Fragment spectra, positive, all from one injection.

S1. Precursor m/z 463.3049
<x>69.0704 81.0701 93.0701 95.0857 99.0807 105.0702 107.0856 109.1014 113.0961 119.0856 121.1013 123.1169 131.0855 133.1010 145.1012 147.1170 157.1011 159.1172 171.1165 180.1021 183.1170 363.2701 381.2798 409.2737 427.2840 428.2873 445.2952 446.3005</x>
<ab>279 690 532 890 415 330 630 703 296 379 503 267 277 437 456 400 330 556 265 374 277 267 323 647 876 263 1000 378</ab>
The ion is C27H43O6+. Confidence 1.00. tR 192 s.

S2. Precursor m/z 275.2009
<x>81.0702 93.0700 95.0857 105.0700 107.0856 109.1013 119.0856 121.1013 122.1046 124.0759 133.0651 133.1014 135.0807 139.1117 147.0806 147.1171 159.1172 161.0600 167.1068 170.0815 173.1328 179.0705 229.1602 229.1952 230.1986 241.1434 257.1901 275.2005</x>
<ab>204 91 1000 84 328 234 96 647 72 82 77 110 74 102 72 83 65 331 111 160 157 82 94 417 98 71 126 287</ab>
The ion is C18H27O2+. Confidence 1.00. tR 192 s.

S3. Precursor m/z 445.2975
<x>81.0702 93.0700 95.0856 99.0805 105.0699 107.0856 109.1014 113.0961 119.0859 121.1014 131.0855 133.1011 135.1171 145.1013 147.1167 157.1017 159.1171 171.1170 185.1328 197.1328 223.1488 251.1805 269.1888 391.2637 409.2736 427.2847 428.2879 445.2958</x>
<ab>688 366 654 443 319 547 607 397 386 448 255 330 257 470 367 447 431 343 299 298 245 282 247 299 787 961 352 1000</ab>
Best ion formula, uncertain: C27H41O5+. Another ion of the same compound would help confirm this. Confidence 0.85. Co-elutes with S1, which gives this ion as a fragment: possibly formed in the source. tR 193 s.

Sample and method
Organism or sample type: Rattus norvegicus
Mass spectrometer: Q Exactive
Preparation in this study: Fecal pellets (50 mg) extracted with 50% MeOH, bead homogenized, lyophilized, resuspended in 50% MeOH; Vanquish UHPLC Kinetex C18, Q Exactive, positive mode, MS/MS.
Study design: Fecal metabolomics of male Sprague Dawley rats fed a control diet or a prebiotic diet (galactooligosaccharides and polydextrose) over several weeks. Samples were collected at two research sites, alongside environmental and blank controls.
Material: feces
Study: ONR RatStudy
